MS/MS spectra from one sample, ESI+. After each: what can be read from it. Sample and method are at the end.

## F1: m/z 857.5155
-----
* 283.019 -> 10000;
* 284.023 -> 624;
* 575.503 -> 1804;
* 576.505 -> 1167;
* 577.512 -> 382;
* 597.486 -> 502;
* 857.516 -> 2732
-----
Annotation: Ion C43H79NaO13P+, likely [M+Na]+ of C43H79O13P; structure open. tR 791 s.
Peak formulas, by exact mass: 283.019 C6H13NaO9P+; 857.516 C43H79NaO13P+ (precursor)

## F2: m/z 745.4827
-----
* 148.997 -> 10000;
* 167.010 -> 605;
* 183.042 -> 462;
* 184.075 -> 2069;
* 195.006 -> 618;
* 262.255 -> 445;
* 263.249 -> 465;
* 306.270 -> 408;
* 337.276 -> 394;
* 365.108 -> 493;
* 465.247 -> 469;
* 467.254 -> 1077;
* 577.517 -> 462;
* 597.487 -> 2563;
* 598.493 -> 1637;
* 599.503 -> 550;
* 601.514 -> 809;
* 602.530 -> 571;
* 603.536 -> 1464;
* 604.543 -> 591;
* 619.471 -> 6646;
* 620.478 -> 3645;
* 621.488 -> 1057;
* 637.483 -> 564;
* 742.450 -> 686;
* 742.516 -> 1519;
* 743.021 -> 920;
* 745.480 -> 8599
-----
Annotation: Ion C41H71NaO8P+, likely [M+Na]+ of C41H71O8P; structure open. tR 634 s.
Possible structures for C41H71O8P [M+Na]+ (probability): CCC=CCC=CCC=CCCCCCCCC(=O)OC(COC(=O)CCCCCCCC=CCC=CCCCCC)COP(=O)(O)OCC, p=30%; not listed, p=70%
Peak formulas, by exact mass: 148.997 C2H7NaO4P+; 603.536 C39H71O4+; 621.488 C39H66NaO4+; 745.480 C41H71NaO8P+ (precursor)

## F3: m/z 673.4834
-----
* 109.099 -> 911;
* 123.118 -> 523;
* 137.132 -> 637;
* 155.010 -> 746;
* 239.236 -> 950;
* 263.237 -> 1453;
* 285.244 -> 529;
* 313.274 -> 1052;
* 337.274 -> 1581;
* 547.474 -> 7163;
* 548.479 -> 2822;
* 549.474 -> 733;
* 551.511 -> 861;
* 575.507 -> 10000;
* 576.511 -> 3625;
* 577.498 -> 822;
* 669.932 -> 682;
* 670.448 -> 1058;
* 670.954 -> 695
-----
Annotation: Ion C37H70O8P+, likely [M+H]+ of C37H69O8P; structure open. tR 671 s.
Peak formulas, by exact mass: 123.118 C9H15+; 137.132 C10H17+; 155.010 C3H8O5P+; 239.236 C16H31O+; 263.237 C18H31O+; 285.244 C17H33O3+; 313.274 C19H37O3+; 337.274 C21H37O3+; 547.474 C35H63O4+; 575.507 C37H67O4+

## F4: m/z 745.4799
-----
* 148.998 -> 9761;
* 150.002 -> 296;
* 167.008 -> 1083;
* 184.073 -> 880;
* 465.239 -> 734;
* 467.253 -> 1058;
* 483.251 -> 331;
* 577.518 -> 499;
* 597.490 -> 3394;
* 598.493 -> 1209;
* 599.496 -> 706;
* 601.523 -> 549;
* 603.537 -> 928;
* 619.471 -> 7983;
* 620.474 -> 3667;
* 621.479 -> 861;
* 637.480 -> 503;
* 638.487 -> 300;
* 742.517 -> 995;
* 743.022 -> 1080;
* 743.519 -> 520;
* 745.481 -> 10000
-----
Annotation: Ion C41H71NaO8P+, likely [M+Na]+ of C41H71O8P; structure open. Class: Glycerophospholipids. tR 637 s.
Possible structures for C41H71O8P [M+Na]+ (probability): CCC=CCC=CCC=CCCCCCCCC(=O)OC(COC(=O)CCCCCCCC=CCC=CCCCCC)COP(=O)(O)OCC, p=30%; not listed, p=70%
Peak formulas, by exact mass: 148.998 C2H7NaO4P+; 167.008 C2H9NaO5P+; 601.523 C39H69O4+; 603.537 C39H71O4+; 745.481 C41H71NaO8P+ (precursor)

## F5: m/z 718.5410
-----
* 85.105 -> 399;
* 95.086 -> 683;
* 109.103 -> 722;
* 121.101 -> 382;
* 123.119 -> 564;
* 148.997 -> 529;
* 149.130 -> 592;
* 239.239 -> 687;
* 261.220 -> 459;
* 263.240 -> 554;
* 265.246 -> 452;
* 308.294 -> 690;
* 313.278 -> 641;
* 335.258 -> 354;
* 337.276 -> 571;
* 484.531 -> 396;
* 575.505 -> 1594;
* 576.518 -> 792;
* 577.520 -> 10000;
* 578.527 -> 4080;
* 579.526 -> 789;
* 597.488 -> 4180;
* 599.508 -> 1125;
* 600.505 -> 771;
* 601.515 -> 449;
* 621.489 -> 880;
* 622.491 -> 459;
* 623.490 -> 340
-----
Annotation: PE 34:1, C39H76NO8P, [M+H]+; phosphatidylethanolamine by its class-specific fragments. Sum composition; the individual chains are not resolved. tR 653 s.
Peak formulas, by exact mass: 95.086 C7H11+; 239.239 C16H31O+; 308.294 C20H38NO+; 337.276 C21H37O3+; 575.505 C37H67O4+; 577.520 C37H69O4+; 578.527 C33H73NO4P+; 597.488 C32H70O7P+

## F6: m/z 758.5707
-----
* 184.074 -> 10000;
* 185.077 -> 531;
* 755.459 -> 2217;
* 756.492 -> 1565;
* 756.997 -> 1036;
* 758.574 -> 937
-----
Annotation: [M+H]+ of PC 34:2, C42H80NO8P (rule-based lipid annotation). Only the total of carbons and double bonds is known. tR 723 s.
Peak formulas, by exact mass: 184.074 C5H15NO4P+; 758.574 C42H81NO8P+ (precursor)

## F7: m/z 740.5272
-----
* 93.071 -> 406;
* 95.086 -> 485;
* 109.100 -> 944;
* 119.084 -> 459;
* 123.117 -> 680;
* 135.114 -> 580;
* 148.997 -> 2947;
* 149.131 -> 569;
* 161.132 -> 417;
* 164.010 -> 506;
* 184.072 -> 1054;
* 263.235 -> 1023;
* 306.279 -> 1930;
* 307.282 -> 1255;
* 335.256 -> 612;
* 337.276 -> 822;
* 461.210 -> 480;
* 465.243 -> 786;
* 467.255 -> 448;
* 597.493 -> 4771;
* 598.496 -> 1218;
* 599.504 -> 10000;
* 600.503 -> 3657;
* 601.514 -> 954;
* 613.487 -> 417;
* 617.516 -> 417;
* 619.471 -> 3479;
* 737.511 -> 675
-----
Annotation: Ion formula C41H75NO8P+; adduct and structure open. Class: Glycerophospholipids. tR 647 s.
Peak formulas, by exact mass: 95.086 C7H11+; 123.117 C9H15+; 161.132 C12H17+; 164.010 C4H7NO4P+; 184.072 C9H12O4+•; 263.235 C18H31O+; 306.279 C20H36NO+; 467.255 C25H40O6P+; 597.493 C39H65O4+; 599.504 C39H67O4+; 613.487 C39H65O5+; 617.516 C39H69O5+; 619.471 C34H68O7P+

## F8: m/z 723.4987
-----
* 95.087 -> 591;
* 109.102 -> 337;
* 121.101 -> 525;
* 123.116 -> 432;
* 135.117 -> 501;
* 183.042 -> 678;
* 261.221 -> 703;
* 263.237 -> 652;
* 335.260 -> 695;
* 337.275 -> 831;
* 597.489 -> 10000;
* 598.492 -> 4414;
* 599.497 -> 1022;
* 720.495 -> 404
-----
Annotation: Ion C41H72O8P+, likely [M+H]+ of C41H71O8P; structure open. tR 638 s.
Possible structures for C41H71O8P [M+H]+ (probability): CCC=CCC=CCC=CCCCCCCCC(=O)OC(COC(=O)CCCCCCCC=CCC=CCCCCC)COP(=O)(O)OCC, p=47%; not listed, p=53%
Peak formulas, by exact mass: 95.087 C7H11+; 121.101 C9H13+; 123.116 C9H15+; 135.117 C10H15+; 183.042 C5H12O5P+; 261.221 C18H29O+; 263.237 C18H31O+; 335.260 C21H35O3+; 337.275 C21H37O3+

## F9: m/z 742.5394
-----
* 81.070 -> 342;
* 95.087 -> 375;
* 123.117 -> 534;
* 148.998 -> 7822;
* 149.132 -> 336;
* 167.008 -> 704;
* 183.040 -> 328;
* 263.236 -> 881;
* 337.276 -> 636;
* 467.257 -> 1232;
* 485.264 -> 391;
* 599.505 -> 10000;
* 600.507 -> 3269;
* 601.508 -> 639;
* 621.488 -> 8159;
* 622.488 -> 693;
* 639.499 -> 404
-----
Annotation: Ion formula C41H77NO8P+; adduct and structure open. tR 674 s.
Possible structures for C41H73O8P [M+NH4]+ (probability): CCCCCC=CCC=CCCCCCCCC(=O)OCC(COP(=O)(O)OCC)OC(=O)CCCCCCCC=CCC=CCCCCC, p=30%; CCCC=CCC=CCCCCCCCC(=O)OCC(COP(=O)(O)OCC)OC(=O)CCCCCCCCCC=CCC=CCCCCC, p=3%; not listed, p=67%
Peak formulas, by exact mass: 123.117 C9H15+; 263.236 C18H31O+; 337.276 C21H37O3+; 599.505 C39H67O4+; 621.488 C34H70O7P+; 622.488 C40H64NO4+

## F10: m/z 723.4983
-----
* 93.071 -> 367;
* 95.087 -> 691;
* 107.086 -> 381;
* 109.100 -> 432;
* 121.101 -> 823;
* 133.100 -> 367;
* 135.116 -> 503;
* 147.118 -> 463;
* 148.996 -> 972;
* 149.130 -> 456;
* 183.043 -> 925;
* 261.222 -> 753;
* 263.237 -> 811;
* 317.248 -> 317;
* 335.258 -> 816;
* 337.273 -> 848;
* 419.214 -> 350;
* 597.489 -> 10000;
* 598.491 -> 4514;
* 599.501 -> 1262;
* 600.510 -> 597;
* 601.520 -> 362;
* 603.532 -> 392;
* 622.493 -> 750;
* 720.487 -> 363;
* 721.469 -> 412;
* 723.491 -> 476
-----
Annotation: Ion C41H72O8P+, likely [M+H]+ of C41H71O8P; structure open. tR 634 s.
Possible structures for C41H71O8P [M+H]+ (probability): CCC=CCC=CCC=CCCCCCCCC(=O)OC(COC(=O)CCCCCCCC=CCC=CCCCCC)COP(=O)(O)OCC, p=47%; not listed, p=53%
Peak formulas, by exact mass: 95.087 C7H11+; 121.101 C9H13+; 147.118 C11H15+; 183.043 C5H12O5P+; 261.222 C18H29O+; 263.237 C18H31O+; 335.258 C21H35O3+; 337.273 C21H37O3+; 599.501 C39H67O4+; 723.491 C41H72O8P+ (precursor)

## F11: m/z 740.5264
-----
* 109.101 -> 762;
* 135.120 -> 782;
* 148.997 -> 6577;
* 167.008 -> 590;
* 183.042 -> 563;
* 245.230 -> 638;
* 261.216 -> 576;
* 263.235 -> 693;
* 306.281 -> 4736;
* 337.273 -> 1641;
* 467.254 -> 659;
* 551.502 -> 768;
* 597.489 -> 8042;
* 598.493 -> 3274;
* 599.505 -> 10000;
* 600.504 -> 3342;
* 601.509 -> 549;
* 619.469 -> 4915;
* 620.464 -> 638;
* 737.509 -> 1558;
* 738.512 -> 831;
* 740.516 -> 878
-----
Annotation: phosphatidylethanolamine; PE 36:4; C41H74NO8P; [M+H]+. Only the total of carbons and double bonds is known. tR 645 s.
Peak formulas, by exact mass: 109.101 C8H13+; 183.042 C5H12O5P+; 306.281 C20H36NO+; 337.273 C21H37O3+; 467.254 C25H40O6P+; 551.502 C35H67O4+; 599.505 C39H67O4+; 619.469 C34H68O7P+

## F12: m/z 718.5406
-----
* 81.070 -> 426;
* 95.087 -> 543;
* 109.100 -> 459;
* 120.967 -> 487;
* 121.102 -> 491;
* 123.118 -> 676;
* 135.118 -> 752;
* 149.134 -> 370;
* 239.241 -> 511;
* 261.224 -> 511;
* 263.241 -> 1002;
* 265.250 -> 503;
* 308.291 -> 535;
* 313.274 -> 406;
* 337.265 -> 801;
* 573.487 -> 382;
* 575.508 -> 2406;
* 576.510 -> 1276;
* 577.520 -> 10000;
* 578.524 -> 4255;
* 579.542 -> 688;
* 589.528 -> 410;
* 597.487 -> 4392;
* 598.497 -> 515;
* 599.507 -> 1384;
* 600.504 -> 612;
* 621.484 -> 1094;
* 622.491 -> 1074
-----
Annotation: Lipid: PE 34:1 (C39H76NO8P, [M+H]+). tR 652 s.
Peak formulas, by exact mass: 81.070 C6H9+; 121.102 C9H13+; 123.118 C9H15+; 135.118 C10H15+; 313.274 C19H37O3+; 575.508 C37H67O4+; 576.510 C33H71NO4P+; 577.520 C37H69O4+; 597.487 C32H70O7P+; 598.497 C35H69NO4P+; 600.504 C38H66NO4+; 621.484 C34H70O7P+

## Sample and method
Source given for the study: food metagenome
MS platform: maXis
Preparation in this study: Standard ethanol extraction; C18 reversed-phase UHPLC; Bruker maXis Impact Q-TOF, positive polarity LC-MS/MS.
Sample: method: C18 RP-UHPLC, positive mode, maXis Impact; material: corn; extract: ethanol; treatment: raw
Data set: GFOP - Food - Plate12 fruit vegetable
Keywords: Global FoodOmics, food, fruit, vegetable, GFOP, metabolome
Repository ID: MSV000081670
